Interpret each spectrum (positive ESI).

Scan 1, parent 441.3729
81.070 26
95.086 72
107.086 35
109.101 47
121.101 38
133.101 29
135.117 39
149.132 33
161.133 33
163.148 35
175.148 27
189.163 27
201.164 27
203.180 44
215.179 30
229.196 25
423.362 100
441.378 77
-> Level 2: Soyaspongenol C | C30H48O2 | [M+H]+ | CC1(C)C=CC2(C)CCC3(C)C(=CCC4C5(C)CCC(O)C(C)(CO)C5CCC43C)C2C1. tR 4.7 min. Collision energy 30.
Peak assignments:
  441.378 C30H49O2+ (precursor)
  423.362 C30H47O+ (loss of H2O)
  229.196 C17H25+
  215.179 C16H23+
  203.180 C15H23+
  201.164 C15H21+
  189.163 C14H21+
  175.148 C13H19+
  163.148 C12H19+
  161.133 C12H17+
  149.132 C11H17+
  135.117 C10H15+
  133.101 C10H13+
  121.101 C9H13+
  109.101 C8H13+
  107.086 C8H11+
  95.086 C7H11+
  81.070 C6H9+

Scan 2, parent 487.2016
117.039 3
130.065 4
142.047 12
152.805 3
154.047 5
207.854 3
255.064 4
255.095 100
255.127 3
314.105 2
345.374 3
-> Unassigned. tR 4.7 min. Collision energy 30.

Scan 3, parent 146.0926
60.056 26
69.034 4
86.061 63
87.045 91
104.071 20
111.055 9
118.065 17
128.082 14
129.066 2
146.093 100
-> 4-guanidinobutanoic acid, C5H11N3O2, [M+H]+, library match (level 2). SMILES N=C(N)NCCCC(=O)O. tR 4.7 min. Collision energy 30.
Peak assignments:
  146.093 C5H12N3O2+ (precursor)
  129.066 C5H9N2O2+ (loss of NH3)
  128.082 C5H10N3O+ (loss of H2O)
  111.055 C5H7N2O+ (loss of H2O + NH3)
  104.071 C4H10NO2+ (loss of CH2N2)
  87.045 C4H7O2+ (piece *CCCC(=O)O)
  86.061 C4H8NO+ (loss of CH4N2O)
  69.034 C4H5O+ (loss of CH7N3O)

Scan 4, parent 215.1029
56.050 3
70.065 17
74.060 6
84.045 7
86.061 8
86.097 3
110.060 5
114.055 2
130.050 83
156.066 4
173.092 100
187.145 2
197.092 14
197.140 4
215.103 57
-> Composition C9H15N2O4+; not identified further. tR 4.8 min. Collision energy 30.
Peak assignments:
  215.103 C9H15N2O4+ (precursor)
  197.092 C9H13N2O3+ (loss of H2O)
  173.092 C7H13N2O3+ (loss of C2H2O)
  130.050 C5H8NO3+ (loss of C4H7NO)
  110.060 C6H8NO+
  86.061 C4H8NO+
  84.045 C4H6NO+
  74.060 C3H8NO+
  70.065 C4H8N+

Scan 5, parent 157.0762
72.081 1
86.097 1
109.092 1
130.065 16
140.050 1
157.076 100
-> Ion C10H9N2+, likely [M+H]+ of C10H8N2; structure open. tR 4.8 min. Collision energy 30.
Peak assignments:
  157.076 C10H9N2+ (precursor)
  140.050 C10H6N+ (loss of NH3)
  130.065 C9H8N+ (loss of HCN)

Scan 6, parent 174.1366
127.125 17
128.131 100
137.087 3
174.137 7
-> Unassigned. tR 4.8 min. Collision energy 30.

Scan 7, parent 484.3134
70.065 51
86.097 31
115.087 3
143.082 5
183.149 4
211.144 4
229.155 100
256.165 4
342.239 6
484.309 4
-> Ion C23H42N5O6+, likely [M+H]+ of C23H41N5O6; structure open. tR 4.8 min. Collision energy 30.
Peak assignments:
  484.309 C23H42N5O6+ (precursor)
  342.239 C17H32N3O4+
  229.155 C11H21N2O3+
  143.082 C6H11N2O2+
  86.097 C5H12N+
  70.065 C4H8N+

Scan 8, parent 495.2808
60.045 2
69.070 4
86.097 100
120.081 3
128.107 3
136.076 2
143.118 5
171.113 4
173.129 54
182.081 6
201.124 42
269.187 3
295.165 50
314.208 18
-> Ion C24H39N4O7+, likely [M+H]+ of C24H38N4O7; structure open. tR 4.8 min. Collision energy 30.
Peak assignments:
  314.208 C15H28N3O4+
  295.165 C15H23N2O4+
  201.124 C9H17N2O3+
  182.081 C9H12NO3+
  173.129 C8H17N2O2+
  171.113 C8H15N2O2+
  143.118 C7H15N2O+
  86.097 C5H12N+
Chance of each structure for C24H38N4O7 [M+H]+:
  CCC(C)C(NC(=O)C(N)CO)C(=O)NC(C(=O)NC(Cc1ccc(O)cc1)C(=O)O)C(C)CC (in silico) 0.06
  CCC(C)C(NC(=O)C(N)CO)C(=O)NC(CC(C)C)C(=O)NC(Cc1ccc(O)cc1)C(=O)O (in silico) 0.04
  other 0.90

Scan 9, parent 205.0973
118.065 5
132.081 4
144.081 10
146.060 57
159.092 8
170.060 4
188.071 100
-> Putatively Tryptophan (C11H12N2O2, [M+H]+): c12ccccc1[nH]cc2CC(N)C(=O)O The spectrum does not separate it from O=C(O)CNCc1c[nH]c2ccccc12. tR 4.8 min. Collision energy 30.
Peak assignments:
  188.071 C11H10NO2+ (loss of NH3)
  170.060 C11H8NO+ (loss of H2O + NH3)
  159.092 C10H11N2+ (loss of CH2O2)
  146.060 C9H8NO+ (loss of C2H5NO)
  144.081 C10H10N+ (loss of CH3NO2)
  132.081 C9H10N+ (loss of C2H3NO2)
  118.065 C8H8N+ (loss of C3H5NO2)

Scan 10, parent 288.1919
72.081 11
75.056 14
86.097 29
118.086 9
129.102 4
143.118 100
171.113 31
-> Composition C13H26N3O4+; not identified further. tR 4.8 min. Collision energy 30.
Peak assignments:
  171.113 C8H15N2O2+
  143.118 C7H15N2O+
  118.086 C5H12NO2+
  86.097 C5H12N+
  75.056 C2H7N2O+
  72.081 C4H10N+

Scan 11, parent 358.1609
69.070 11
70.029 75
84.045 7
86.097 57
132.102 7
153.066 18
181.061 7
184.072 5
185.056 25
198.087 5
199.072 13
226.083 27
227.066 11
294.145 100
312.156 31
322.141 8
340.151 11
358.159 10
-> Composition C15H24N3O7+; not identified further. tR 4.8 min. Collision energy 30.
Peak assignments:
  358.159 C15H24N3O7+ (precursor)
  340.151 C15H22N3O6+ (loss of H2O)
  322.141 C15H20N3O5+ (loss of 2 H2O)
  312.156 C14H22N3O5+ (loss of CH2O2)
  294.145 C14H20N3O4+ (loss of CH2O2 + H2O)
  227.066 C9H11N2O5+
  226.083 C9H12N3O4+
  199.072 C8H11N2O4+
  198.087 C8H12N3O3+
  185.056 C7H9N2O4+
  184.072 C7H10N3O3+
  181.061 C8H9N2O3+
  153.066 C7H9N2O2+
  132.102 C6H14NO2+
  86.097 C5H12N+
  84.045 C4H6NO+
  70.029 C3H4NO+
  69.070 C5H9+

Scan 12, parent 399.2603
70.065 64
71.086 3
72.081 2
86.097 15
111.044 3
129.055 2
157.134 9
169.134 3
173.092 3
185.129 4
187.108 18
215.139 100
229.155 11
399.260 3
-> Ion C19H35N4O5+, likely [M+H]+ of C19H34N4O5; structure open. tR 4.8 min. Collision energy 30.
Peak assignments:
  399.260 C19H35N4O5+ (precursor)
  229.155 C11H21N2O3+
  215.139 C10H19N2O3+
  187.108 C8H15N2O3+
  157.134 C8H17N2O+
  86.097 C5H12N+
  70.065 C4H8N+
Chance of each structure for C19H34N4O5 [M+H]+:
  CCC(C)C(NC(=O)C(C)N)C(=O)N1CCCC1C(=O)NC(C(=O)O)C(C)C (in silico) 0.13
  other 0.87

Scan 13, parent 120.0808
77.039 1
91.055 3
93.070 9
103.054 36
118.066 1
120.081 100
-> Composition C8H10N+; not identified further. May be an in-source fragment. tR 4.8 min. Collision energy 30.
Peak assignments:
  120.081 C8H10N+ (precursor)
  103.054 C8H7+ (loss of NH3)
  93.070 C7H9+ (loss of HCN)
  91.055 C7H7+ (loss of CH3N)

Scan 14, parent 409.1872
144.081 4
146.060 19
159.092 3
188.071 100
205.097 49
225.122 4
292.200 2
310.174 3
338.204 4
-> Composition C22H25N4O4+; not identified further. tR 4.8 min. Collision energy 30.
Peak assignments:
  205.097 C11H13N2O2+
  188.071 C11H10NO2+
  146.060 C9H8NO+
Chance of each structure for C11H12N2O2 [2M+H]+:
  Tryptophan, NC(Cc1c[nH]c2ccccc12)C(=O)O 0.30
  other 0.70

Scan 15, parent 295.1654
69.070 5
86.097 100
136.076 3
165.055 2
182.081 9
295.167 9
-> Composition C15H23N2O4+; not identified further. Likely class: Carboxylic acids and derivatives. tR 4.8 min. Collision energy 30.
Peak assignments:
  295.167 C15H23N2O4+ (precursor)
  182.081 C9H12NO3+
  86.097 C5H12N+
  69.070 C5H9+

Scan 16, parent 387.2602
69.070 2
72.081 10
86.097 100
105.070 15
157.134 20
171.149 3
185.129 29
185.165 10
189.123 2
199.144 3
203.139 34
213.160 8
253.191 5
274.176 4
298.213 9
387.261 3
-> Ion C18H35N4O5+, likely [M+H]+ of C18H34N4O5; structure open. tR 4.8 min. Collision energy 30.
Peak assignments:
  387.261 C18H35N4O5+ (precursor)
  298.213 C15H28N3O3+ (loss of C3H7NO2)
  253.191 C14H25N2O2+
  213.160 C11H21N2O2+
  203.139 C9H19N2O3+
  185.165 C10H21N2O+
  185.129 C9H17N2O2+
  157.134 C8H17N2O+
  105.070 C8H9+
  86.097 C5H12N+
  72.081 C4H10N+
Chance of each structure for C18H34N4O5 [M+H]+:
  CCC(C)C(N)C(=O)NC(C)C(=O)NC(C)C(=O)NC(C(=O)O)C(C)CC 0.05
  CC(C)CC(N)C(=O)NC(C)C(=O)NC(C)C(=O)NC(CC(C)C)C(=O)O (in silico) 0.04
  CC(C)CC(NC(=O)C(C)NC(=O)C(CC(C)C)NC(=O)C(C)N)C(=O)O 0.04
  other 0.87

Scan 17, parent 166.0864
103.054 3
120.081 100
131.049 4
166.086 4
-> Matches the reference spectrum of Phenylalanine. Formula C9H11NO2, ion [M+H]+, structure NC(Cc1ccccc1)C(=O)O. tR 4.8 min. Collision energy 30.
Peak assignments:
  166.086 C9H12NO2+ (precursor)
  131.049 C9H7O+ (loss of H2O + NH3)
  120.081 C8H10N+ (loss of CH2O2)
  103.054 C8H7+ (loss of CH5NO2)

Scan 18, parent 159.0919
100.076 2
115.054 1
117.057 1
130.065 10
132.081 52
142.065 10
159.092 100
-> Ion C10H11N2+, likely [M+H]+ of C10H10N2; structure open. tR 4.8 min. Collision energy 30.
Peak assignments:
  159.092 C10H11N2+ (precursor)
  142.065 C10H8N+ (loss of NH3)
  132.081 C9H10N+ (loss of HCN)
  130.065 C9H8N+ (loss of CH3N)
Chance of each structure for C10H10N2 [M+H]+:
  1,2,3,4-tetrahydropyrrolo[2,3-b]indole, c1ccc2c3c([nH]c2c1)NCC3 0.15
  other 0.85

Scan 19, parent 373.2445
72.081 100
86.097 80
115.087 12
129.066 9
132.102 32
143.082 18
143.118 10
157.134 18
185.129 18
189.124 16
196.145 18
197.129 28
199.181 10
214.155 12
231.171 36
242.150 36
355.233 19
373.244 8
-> Ion C17H33N4O5+, likely [M+H]+ of C17H32N4O5; structure open. tR 4.8 min. Collision energy 30.
Peak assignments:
  373.244 C17H33N4O5+ (precursor)
  242.150 C11H20N3O3+
  231.171 C11H23N2O3+
  214.155 C10H20N3O2+
  199.181 C11H23N2O+
  197.129 C10H17N2O2+
  196.145 C10H18N3O+
  189.124 C8H17N2O3+
  185.129 C9H17N2O2+
  157.134 C8H17N2O+
  143.118 C7H15N2O+
  143.082 C6H11N2O2+
  132.102 C6H14NO2+
  129.066 C5H9N2O2+
  115.087 C5H11N2O+
  86.097 C5H12N+
  72.081 C4H10N+

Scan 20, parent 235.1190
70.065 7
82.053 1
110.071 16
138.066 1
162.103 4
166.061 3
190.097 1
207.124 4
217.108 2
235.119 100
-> Putatively Cyclo(his-pro) (C11H14N4O2, [M+H]+): O=C1NC(Cc2cnc[nH]2)C(=O)N2CCCC12. tR 4.8 min. Collision energy 30.
Peak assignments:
  235.119 C11H15N4O2+ (precursor)
  217.108 C11H13N4O+ (loss of H2O)
  207.124 C10H15N4O+ (loss of CO)
  190.097 C10H12N3O+ (loss of CH3NO)
  166.061 C7H8N3O2+ (loss of C4H7N)
  162.103 C9H12N3+ (loss of C2H3NO2)
  138.066 C6H8N3O+ (loss of C5H7NO)
  110.071 C5H8N3+
  70.065 C4H8N+

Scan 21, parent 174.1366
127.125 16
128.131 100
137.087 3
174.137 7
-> No confident match or formula. tR 4.9 min. Collision energy 30.

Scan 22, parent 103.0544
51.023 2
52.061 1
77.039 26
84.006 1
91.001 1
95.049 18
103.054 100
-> Composition C8H7+; not identified further. tR 4.9 min. Collision energy 30.
Peak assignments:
  103.054 C8H7+ (precursor)
  77.039 C6H5+ (loss of C2H2)
  51.023 C4H3+ (loss of C4H4)

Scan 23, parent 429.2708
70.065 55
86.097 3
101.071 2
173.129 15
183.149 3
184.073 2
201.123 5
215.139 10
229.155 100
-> Ion C20H37N4O6+, likely [M+H]+ of C20H36N4O6; structure open. tR 4.9 min. Collision energy 30.
Peak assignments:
  229.155 C11H21N2O3+
  215.139 C10H19N2O3+
  201.123 C9H17N2O3+
  173.129 C8H17N2O2+
  70.065 C4H8N+
Chance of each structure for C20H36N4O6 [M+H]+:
  CCC(C)C(NC(=O)C1CCCN1C(=O)C(NC(=O)C(N)C(C)O)C(C)C)C(=O)O (in silico) 0.09
  CC(C)CC(NC(=O)C1CCCN1C(=O)C(NC(=O)C(N)C(C)O)C(C)C)C(=O)O (in silico) 0.03
  other 0.88

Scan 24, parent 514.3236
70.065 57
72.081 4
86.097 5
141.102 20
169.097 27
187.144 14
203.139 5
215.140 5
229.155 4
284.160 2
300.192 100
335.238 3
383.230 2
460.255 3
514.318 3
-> Ion C24H44N5O7+, likely [M+H]+ of C24H43N5O7; structure open. tR 4.9 min. Collision energy 30.
Peak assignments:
  514.318 C24H44N5O7+ (precursor)
  300.192 C14H26N3O4+
  215.140 C10H19N2O3+
  203.139 C9H19N2O3+
  187.144 C9H19N2O2+
  169.097 C8H13N2O2+
  141.102 C7H13N2O+
  86.097 C5H12N+
  70.065 C4H8N+

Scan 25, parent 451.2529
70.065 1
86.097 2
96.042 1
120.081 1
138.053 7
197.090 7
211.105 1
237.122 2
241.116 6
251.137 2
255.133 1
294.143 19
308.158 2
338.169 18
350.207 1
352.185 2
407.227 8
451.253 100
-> Ion C20H36N4NaO6+, likely [M+Na]+ of C20H36N4O6; structure open. tR 4.9 min. Collision energy 30.
Peak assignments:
  451.253 C20H36N4NaO6+ (precursor)
  407.227 C18H32N4NaO5+ (loss of C2H4O)
  352.185 C15H27N3NaO5+ (loss of C5H9NO)
  350.207 C18H28N3O4+
  338.169 C14H25N3NaO5+
  308.158 C13H23N3NaO4+
  294.143 C12H21N3NaO4+
  251.137 C11H20N2NaO3+
  241.116 C9H18N2NaO4+
  237.122 C10H18N2NaO3+
  211.105 C8H16N2NaO3+
  197.090 C7H14N2NaO3+
  138.053 C5H9NNaO2+
  120.081 C8H10N+
  96.042 C3H7NNaO+
  86.097 C5H12N+
  70.065 C4H8N+
Chance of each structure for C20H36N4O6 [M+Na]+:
  CCC(C)C(NC(=O)C1CCCN1C(=O)C(NC(=O)C(N)C(C)O)C(C)C)C(=O)O (in silico) 0.06
  CC(C)CC(NC(=O)C1CCCN1C(=O)C(NC(=O)C(N)C(C)O)C(C)C)C(=O)O (in silico) 0.06
  other 0.88

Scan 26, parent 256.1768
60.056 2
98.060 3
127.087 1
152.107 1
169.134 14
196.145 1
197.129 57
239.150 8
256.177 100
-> Ion C11H22N5O2+, likely [M+H]+ of C11H21N5O2; structure open. tR 4.9 min. Collision energy 30.
Peak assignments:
  256.177 C11H22N5O2+ (precursor)
  239.150 C11H19N4O2+ (loss of NH3)
  197.129 C10H17N2O2+ (loss of CH5N3)
  169.134 C9H17N2O+ (loss of C2H5N3O)
  98.060 C5H8NO+
Chance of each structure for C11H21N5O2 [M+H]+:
  CC(C)C1NC(=O)C(CCCNC(=N)N)NC1=O (in silico) 0.18
  other 0.82

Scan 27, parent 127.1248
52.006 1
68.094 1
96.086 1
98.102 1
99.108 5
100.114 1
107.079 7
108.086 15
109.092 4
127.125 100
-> No annotation. tR 4.9 min. Collision energy 30.

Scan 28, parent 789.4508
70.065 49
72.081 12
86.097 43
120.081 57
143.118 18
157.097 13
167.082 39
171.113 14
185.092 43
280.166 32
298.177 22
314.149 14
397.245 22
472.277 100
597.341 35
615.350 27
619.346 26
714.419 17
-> Ion C38H61N8O10+, likely [M+H]+ of C38H60N8O10; structure open. tR 4.9 min. Collision energy 30.
Peak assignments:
  714.419 C36H56N7O8+ (loss of C2H5NO2)
  619.346 C30H47N6O8+
  615.350 C31H47N6O7+
  472.277 C21H38N5O7+
  314.149 C15H18N6O2+•
  298.177 C14H24N3O4+
  280.166 C14H22N3O3+
  185.092 C8H13N2O3+
  171.113 C8H15N2O2+
  167.082 C8H11N2O2+
  157.097 C7H13N2O2+
  143.118 C7H15N2O+
  120.081 C8H10N+
  86.097 C5H12N+
  72.081 C4H10N+
  70.065 C4H8N+

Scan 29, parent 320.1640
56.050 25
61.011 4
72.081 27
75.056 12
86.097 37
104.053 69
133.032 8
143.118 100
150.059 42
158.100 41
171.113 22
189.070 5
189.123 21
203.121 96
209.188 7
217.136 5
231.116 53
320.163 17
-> Ion C13H26N3O4S+, likely [M+H]+ of C13H25N3O4S; structure open. tR 4.9 min. Collision energy 30.
Peak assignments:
  320.163 C13H26N3O4S+ (precursor)
  231.116 C10H19N2O2S+ (loss of C3H7NO2)
  217.136 C10H21N2OS+
  203.121 C9H19N2OS+
  189.123 C8H17N2O3+
  189.070 C7H13N2O2S+
  171.113 C8H15N2O2+
  158.100 C8H16NS+
  150.059 C5H12NO2S+
  143.118 C7H15N2O+
  133.032 C5H9O2S+
  104.053 C4H10NS+
  86.097 C5H12N+
  75.056 C2H7N2O+
  72.081 C4H10N+
  61.011 C2H5S+
  56.050 C3H6N+

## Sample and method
Instrument: Thermo Q Exactive HF hybrid Orbitrap
Run type: pooled QC
Sample metadata: material: Feces; chromatography: HILIC; XBridge BEH Amide (100 x 2.1mm,2.5um)
Project: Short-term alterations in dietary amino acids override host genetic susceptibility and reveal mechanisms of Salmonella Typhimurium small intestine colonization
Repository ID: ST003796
